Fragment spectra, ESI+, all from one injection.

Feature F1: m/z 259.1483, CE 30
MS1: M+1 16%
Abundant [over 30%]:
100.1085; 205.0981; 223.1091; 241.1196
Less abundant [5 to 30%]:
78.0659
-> Unassigned. Observed at 6.5 min.

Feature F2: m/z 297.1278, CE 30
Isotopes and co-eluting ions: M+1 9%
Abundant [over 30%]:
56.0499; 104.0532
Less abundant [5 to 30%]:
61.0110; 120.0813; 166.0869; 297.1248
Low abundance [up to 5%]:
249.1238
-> Neutral formula C14H20N2O3S ([M+H]+); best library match H-Met-Phe-OH, SMILES CSCCC(N)C(=O)NC(Cc1ccccc1)C(=O)O. Compound class: Carboxylic acids and derivatives. Observed at 6.5 min.
Assigned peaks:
  56.0499 = C3H6N+
  61.0110 = C2H5S+
  104.0532 = C4H10NS+
  120.0813 = C8H10N+ phenylalanine immonium
  166.0869 = C9H12NO2+
  249.1238 = C13H17N2O3+ (CH4S lost)
  297.1248 = C14H21N2O3S+ precursor

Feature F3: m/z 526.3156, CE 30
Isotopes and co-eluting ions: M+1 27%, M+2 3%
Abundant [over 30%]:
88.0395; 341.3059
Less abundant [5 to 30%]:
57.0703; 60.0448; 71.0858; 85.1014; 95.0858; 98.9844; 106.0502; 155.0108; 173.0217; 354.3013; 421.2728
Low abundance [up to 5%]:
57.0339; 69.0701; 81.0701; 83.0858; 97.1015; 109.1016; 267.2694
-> Level 3: C24H48NO9P | [M+H]+ | LPS 18:0 or isomer. Belongs to lysophosphatidylserine. Observed at 6.5 min.
Assigned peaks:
  95.0858 = C7H11+
  97.1015 = C7H13+
  98.9844 = H4O4P+
  106.0502 = C3H8NO3+
  109.1016 = C8H13+
  155.0108 = C3H8O5P+
  173.0217 = C3H10O6P+
  267.2694 = C18H35O+
  341.3059 = C21H41O3+
  354.3013 = C21H40NO3+
  421.2728 = C21H42O6P+

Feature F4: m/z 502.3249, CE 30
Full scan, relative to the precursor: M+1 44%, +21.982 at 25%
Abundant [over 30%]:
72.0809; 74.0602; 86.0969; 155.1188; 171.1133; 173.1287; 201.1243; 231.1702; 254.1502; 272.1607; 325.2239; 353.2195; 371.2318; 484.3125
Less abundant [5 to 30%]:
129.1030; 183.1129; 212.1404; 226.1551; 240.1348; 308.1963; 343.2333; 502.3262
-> Ion C23H44N5O7+, likely [M+H]+ of C23H43N5O7; structure open. Class: Polypeptides. Confidence 0.98. Observed at 6.6 min.
Assigned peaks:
  72.0809 = C4H10N+
  74.0602 = C3H8NO+
  86.0969 = C5H12N+
  129.1030 = C6H13N2O+
  155.1188 = C8H15N2O+
  171.1133 = C8H15N2O2+
  173.1287 = C8H17N2O2+
  183.1129 = C9H15N2O2+
  201.1243 = C9H17N2O3+
  212.1404 = C10H18N3O2+
  226.1551 = C11H20N3O2+
  231.1702 = C11H23N2O3+
  240.1348 = C11H18N3O3+
  254.1502 = C12H20N3O3+
  272.1607 = C12H22N3O4+
  353.2195 = C17H29N4O4+
  502.3262 = C23H44N5O7+ precursor

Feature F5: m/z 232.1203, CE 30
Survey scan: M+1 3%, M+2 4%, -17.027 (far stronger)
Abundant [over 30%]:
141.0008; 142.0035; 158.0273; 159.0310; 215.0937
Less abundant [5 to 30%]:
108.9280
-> Unknown. Observed at 6.6 min.

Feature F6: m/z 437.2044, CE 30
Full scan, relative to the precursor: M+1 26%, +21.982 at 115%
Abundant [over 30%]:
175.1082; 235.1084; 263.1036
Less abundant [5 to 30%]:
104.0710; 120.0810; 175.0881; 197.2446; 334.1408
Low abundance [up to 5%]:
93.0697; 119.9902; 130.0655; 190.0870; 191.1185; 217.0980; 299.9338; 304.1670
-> Ion C20H29N4O7+, likely [M+H]+ of C20H28N4O7; structure open. Class: Polypeptides. Confidence 0.98. Observed at 6.6 min.
Assigned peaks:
  104.0710 = C4H10NO2+
  120.0810 = C8H10N+
  175.1082 = C7H15N2O3+
  235.1084 = C12H15N2O3+
  263.1036 = C13H15N2O4+
  334.1408 = C16H20N3O5+

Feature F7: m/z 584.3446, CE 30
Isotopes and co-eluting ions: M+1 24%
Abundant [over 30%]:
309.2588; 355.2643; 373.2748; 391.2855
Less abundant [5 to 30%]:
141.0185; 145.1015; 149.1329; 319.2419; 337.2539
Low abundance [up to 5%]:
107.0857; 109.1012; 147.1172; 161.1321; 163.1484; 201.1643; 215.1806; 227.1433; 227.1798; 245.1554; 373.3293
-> Ion C30H50NO10+, likely [M+NH4]+ of C30H46O10; structure open. Class: Steroids and steroid derivatives. Confidence 0.95. Observed at 6.6 min.
Assigned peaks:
  141.0185 = C6H5O4+
  145.1015 = C11H13+
  149.1329 = C11H17+
  309.2588 = C23H33+
  319.2419 = C24H31+
  355.2643 = C24H35O2+
  373.2748 = C24H37O3+
  391.2855 = C24H39O4+

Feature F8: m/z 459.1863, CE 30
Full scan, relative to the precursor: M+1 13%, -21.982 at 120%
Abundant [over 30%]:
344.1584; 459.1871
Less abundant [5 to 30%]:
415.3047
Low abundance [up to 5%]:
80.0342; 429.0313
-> Ion C20H28N4NaO7+, likely [M+Na]+ of C20H28N4O7; structure open. Class: Polypeptides. Another ion of the same compound would help confirm this. Confidence 0.92. Observed at 6.6 min.
Assigned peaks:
  80.0342 = CH6NO3+
  344.1584 = C16H23N3NaO4+
  459.1871 = C20H28N4NaO7+ precursor

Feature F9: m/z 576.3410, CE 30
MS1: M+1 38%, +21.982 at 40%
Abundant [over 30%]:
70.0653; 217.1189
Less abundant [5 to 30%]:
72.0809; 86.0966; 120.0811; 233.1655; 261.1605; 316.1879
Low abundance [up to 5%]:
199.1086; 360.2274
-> Ion C29H46N5O7+, likely [M+H]+ of C29H45N5O7; structure open. Class: Polypeptides. Confidence 0.99. Observed at 6.6 min.
Assigned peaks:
  70.0653 = C4H8N+
  72.0809 = C4H10N+
  86.0966 = C5H12N+
  120.0811 = C8H10N+
  217.1189 = C9H17N2O4+
  233.1655 = C14H21N2O+
  261.1605 = C15H21N2O2+
  316.1879 = C14H26N3O5+

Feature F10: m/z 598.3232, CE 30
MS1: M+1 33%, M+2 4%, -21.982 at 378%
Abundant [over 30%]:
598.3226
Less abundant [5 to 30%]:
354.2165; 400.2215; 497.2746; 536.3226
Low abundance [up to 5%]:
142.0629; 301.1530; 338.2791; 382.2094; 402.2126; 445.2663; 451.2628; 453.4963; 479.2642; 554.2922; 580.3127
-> Ion C29H45N5NaO7+, likely [M+Na]+ of C29H45N5O7; structure open. Class: Polypeptides. Confidence 0.98. Observed at 6.6 min.
Assigned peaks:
  301.1530 = C15H22N2NaO3+
  338.2791 = C17H37N3NaO2+
  354.2165 = C19H29N3NaO2+
  400.2215 = C20H31N3NaO4+
  479.2642 = C25H36N4NaO4+
  497.2746 = C25H38N4NaO5+
  536.3226 = C28H43N5NaO4+ (CH2O3 lost)
  580.3127 = C29H43N5NaO6+ (H2O lost)
  598.3226 = C29H45N5NaO7+ precursor

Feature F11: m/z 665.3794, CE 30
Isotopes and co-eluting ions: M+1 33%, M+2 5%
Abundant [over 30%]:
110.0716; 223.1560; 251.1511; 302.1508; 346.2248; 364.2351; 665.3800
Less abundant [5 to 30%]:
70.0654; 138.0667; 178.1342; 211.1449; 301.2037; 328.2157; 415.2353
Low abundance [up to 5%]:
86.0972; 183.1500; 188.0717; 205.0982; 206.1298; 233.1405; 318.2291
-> Ion C34H49N8O6+, likely [M+H]+ of C34H48N8O6; structure open. Class: Polypeptides. Confidence 0.99. Observed at 6.7 min.
Assigned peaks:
  70.0654 = C4H8N+
  86.0972 = C5H12N+
  110.0716 = C5H8N3+
  138.0667 = C6H8N3O+
  178.1342 = C10H16N3+
  183.1500 = C10H19N2O+
  205.0982 = C11H13N2O2+
  211.1449 = C11H19N2O2+
  223.1560 = C11H19N4O+
  251.1511 = C12H19N4O2+
  301.2037 = C17H25N4O+
  302.1508 = C16H20N3O3+
  346.2248 = C18H28N5O2+
  364.2351 = C18H30N5O3+
  665.3800 = C34H49N8O6+ precursor

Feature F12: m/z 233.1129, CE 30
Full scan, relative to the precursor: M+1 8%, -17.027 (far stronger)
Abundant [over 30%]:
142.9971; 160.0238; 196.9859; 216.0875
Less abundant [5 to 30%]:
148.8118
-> No confident match or formula. Observed at 6.7 min.

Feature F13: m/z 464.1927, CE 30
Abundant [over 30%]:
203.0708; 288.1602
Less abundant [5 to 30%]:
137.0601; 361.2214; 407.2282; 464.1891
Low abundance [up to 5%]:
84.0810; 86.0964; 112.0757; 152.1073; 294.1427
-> Ion C23H30NO9+, likely [M+H]+ of C23H29NO9; structure open. Class: Organooxygen compounds. Confidence 0.98. Observed at 6.7 min.
Assigned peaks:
  112.0757 = C6H10NO+
  137.0601 = C8H9O2+
  203.0708 = C12H11O3+
  288.1602 = C17H22NO3+
  464.1891 = C23H30NO9+ precursor
Ranked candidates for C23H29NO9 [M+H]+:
  COc1cc(C=CC=CC(=O)N2CCCCC2)ccc1OC1OC(C(=O)O)C(O)C(O)C1O (in silico): 0.21
  COc1ccc(C=CC=CC(=O)N2CCCCC2)cc1OC1OC(C(=O)O)C(O)C(O)C1O (in silico): 0.03
  something else: 0.76

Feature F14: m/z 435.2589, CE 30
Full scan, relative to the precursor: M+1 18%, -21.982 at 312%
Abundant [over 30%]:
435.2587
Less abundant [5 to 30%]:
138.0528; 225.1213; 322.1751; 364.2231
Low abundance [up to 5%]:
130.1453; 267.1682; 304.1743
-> Ion C20H36N4NaO5+, likely [M+Na]+ of C20H36N4O5; structure open. Class: Polypeptides. Confidence 0.97. Observed at 6.7 min.
Assigned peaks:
  138.0528 = C5H9NNaO2+
  225.1213 = C9H18N2NaO3+
  267.1682 = C12H24N2NaO3+
  322.1751 = C14H25N3NaO4+
  435.2587 = C20H36N4NaO5+ precursor

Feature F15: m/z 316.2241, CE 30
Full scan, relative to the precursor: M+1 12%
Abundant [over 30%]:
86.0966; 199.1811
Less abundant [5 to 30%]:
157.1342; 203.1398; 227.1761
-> Ion C15H30N3O4+, likely [M+H]+ of C15H29N3O4; structure open. Class: Polypeptides. Confidence 1.00. Observed at 6.7 min.
Assigned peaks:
  86.0966 = C5H12N+
  157.1342 = C8H17N2O+
  199.1811 = C11H23N2O+
  203.1398 = C9H19N2O3+
  227.1761 = C12H23N2O2+ (C3H7NO2 lost)
Ranked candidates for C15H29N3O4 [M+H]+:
  Ile-Ile-Ala, CCC(C)C(N)C(=O)NC(C(=O)NC(C)C(=O)O)C(C)CC: 0.09
  Leu-Leu-Ala, CC(C)CC(N)C(=O)NC(CC(C)C)C(=O)NC(C)C(=O)O: 0.06
  Ile-Leu-Ala, CCC(C)C(N)C(=O)NC(CC(C)C)C(=O)NC(C)C(=O)O: 0.06
  Leu-Ile-Ala, CCC(C)C(NC(=O)C(N)CC(C)C)C(=O)NC(C)C(=O)O: 0.05
  something else: 0.74

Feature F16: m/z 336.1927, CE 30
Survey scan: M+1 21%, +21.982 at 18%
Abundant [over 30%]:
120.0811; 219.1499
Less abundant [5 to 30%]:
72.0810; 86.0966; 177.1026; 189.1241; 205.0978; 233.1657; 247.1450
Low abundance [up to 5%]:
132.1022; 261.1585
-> Ion C17H26N3O4+, likely [M+H]+ of C17H25N3O4; structure open. Confidence 0.96. Observed at 6.7 min.
Assigned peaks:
  72.0810 = C4H10N+
  86.0966 = C5H12N+
  120.0811 = C8H10N+
  132.1022 = C6H14NO2+
  177.1026 = C10H13N2O+
  189.1241 = C8H17N2O3+
  205.0978 = C11H13N2O2+
  219.1499 = C13H19N2O+
  233.1657 = C14H21N2O+
  247.1450 = C14H19N2O2+ (C3H7NO2 lost)
Ranked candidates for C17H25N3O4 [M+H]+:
  Phe-Val-Ala, CC(NC(=O)C(NC(=O)C(N)Cc1ccccc1)C(C)C)C(=O)O: 0.45
  Phe-Ala-Val, CC(NC(=O)C(N)Cc1ccccc1)C(=O)NC(C(=O)O)C(C)C: 0.08
  something else: 0.47

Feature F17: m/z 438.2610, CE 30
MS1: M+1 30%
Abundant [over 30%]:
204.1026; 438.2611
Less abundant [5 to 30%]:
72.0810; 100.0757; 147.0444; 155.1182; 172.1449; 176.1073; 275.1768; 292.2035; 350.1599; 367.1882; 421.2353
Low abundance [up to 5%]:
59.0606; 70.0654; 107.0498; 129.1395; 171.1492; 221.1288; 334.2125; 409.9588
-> Composition C22H36N3O6+; not identified further. Class: Organooxygen compounds. Confidence 0.99. Observed at 6.7 min.
Assigned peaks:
  59.0606 = C2H7N2+
  70.0654 = C4H8N+
  72.0810 = C4H10N+
  100.0757 = C5H10NO+
  147.0444 = C9H7O2+
  155.1182 = C8H15N2O+
  171.1492 = C9H19N2O+
  172.1449 = C8H18N3O+
  176.1073 = C11H14NO+
  204.1026 = C12H14NO2+
  221.1288 = C12H17N2O2+
  275.1768 = C16H23N2O2+
  292.2035 = C16H26N3O2+
  350.1599 = C18H24NO6+ (C4H12N2 lost)
  367.1882 = C18H27N2O6+ (C4H9N lost)
  421.2353 = C22H33N2O6+ (NH3 lost)
  438.2611 = C22H36N3O6+ precursor

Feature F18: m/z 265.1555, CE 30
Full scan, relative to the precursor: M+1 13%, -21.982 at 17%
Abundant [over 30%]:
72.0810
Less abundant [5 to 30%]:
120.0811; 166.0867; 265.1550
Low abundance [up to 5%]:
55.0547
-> Composition C14H21N2O3+; not identified further. Class: Carboxylic acids and derivatives. Confidence 1.00. Observed at 6.8 min.
Assigned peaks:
  55.0547 = C4H7+
  72.0810 = C4H10N+
  120.0811 = C8H10N+
  166.0867 = C9H12NO2+ (C5H9NO lost)
  265.1550 = C14H21N2O3+ precursor

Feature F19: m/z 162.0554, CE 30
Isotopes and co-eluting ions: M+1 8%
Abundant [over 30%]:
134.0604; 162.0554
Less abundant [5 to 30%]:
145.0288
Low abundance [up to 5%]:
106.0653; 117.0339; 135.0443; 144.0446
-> Composition C9H8NO2+; not identified further. May be an in-source fragment. Confidence 1.00. Observed at 6.9 min.
Assigned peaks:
  106.0653 = C7H8N+ (C2O2 lost)
  117.0339 = C8H5O+ (CH3NO lost)
  134.0604 = C8H8NO+ (CO lost)
  144.0446 = C9H6NO+ (H2O lost)
  145.0288 = C9H5O2+ (NH3 lost)
  162.0554 = C9H8NO2+ precursor

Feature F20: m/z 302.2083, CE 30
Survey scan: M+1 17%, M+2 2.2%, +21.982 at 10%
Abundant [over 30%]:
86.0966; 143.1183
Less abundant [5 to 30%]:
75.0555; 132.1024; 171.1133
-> Ion C14H28N3O4+, likely [M+H]+ of C14H27N3O4; structure open. Confidence 0.99. Observed at 6.9 min.
Assigned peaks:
  75.0555 = C2H7N2O+
  86.0966 = C5H12N+
  132.1024 = C6H14NO2+
  143.1183 = C7H15N2O+
  171.1133 = C8H15N2O2+
Ranked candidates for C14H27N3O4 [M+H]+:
  Gly-Ile-Ile, CCC(C)C(NC(=O)C(NC(=O)CN)C(C)CC)C(=O)O: 0.17
  Gly-Leu-Ile, CCC(C)C(NC(=O)C(CC(C)C)NC(=O)CN)C(=O)O: 0.05
  Gly-Ile-Leu, CCC(C)C(NC(=O)CN)C(=O)NC(CC(C)C)C(=O)O: 0.04
  something else: 0.74

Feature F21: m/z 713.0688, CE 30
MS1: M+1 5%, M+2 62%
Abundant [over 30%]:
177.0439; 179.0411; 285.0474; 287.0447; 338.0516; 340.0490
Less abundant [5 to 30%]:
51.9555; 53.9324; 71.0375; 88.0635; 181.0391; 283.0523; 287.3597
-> Unassigned. Observed at 6.9 min.

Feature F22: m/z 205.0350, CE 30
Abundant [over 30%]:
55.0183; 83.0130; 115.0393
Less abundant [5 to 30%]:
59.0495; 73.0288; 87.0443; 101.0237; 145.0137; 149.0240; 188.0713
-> Composition C7H9O7+; not identified further. Confidence 0.95. Observed at 6.9 min.
Assigned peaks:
  55.0183 = C3H3O+
  59.0495 = C3H7O+
  73.0288 = C3H5O2+
  83.0130 = C4H3O2+
  87.0443 = C4H7O2+
  101.0237 = C4H5O3+
  115.0393 = C5H7O3+ (C2H2O4 lost)
  145.0137 = C5H5O5+ (C2H4O2 lost)

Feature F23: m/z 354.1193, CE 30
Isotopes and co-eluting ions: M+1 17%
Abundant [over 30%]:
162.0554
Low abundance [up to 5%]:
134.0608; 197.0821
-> Composition C16H20NO8+; not identified further. Class: Organooxygen compounds. Confidence 0.97. Observed at 6.9 min.
Assigned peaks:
  162.0554 = C9H8NO2+

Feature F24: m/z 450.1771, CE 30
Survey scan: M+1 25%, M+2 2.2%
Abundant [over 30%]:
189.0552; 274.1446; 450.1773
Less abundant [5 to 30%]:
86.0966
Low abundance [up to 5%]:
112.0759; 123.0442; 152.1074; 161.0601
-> Composition C22H28NO9+; not identified further. Class: Organooxygen compounds. Confidence 0.99. Observed at 6.9 min.
Assigned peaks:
  86.0966 = C5H12N+
  189.0552 = C11H9O3+
  274.1446 = C16H20NO3+
  450.1773 = C22H28NO9+ precursor

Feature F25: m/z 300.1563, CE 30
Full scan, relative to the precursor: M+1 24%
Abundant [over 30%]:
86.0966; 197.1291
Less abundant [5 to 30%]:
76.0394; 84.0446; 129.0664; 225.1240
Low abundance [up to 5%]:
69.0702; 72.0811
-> Ion C13H22N3O5+, likely [M+H]+ of C13H21N3O5; structure open. Confidence 0.79. Observed at 6.9 min.
Assigned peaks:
  76.0394 = C2H6NO2+
  84.0446 = C4H6NO+
  86.0966 = C5H12N+
  129.0664 = C5H9N2O2+
  197.1291 = C10H17N2O2+
  225.1240 = C11H17N2O3+ (C2H5NO2 lost)

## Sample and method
Organism or sample type: Homo sapiens
MS platform: Thermo Q Exactive Plus Orbitrap
Time: time point 4
Method: HILIC, positive mode
Material: jejunum lumen supernatant
Sample metadata: factor: Time point 4
Dataset: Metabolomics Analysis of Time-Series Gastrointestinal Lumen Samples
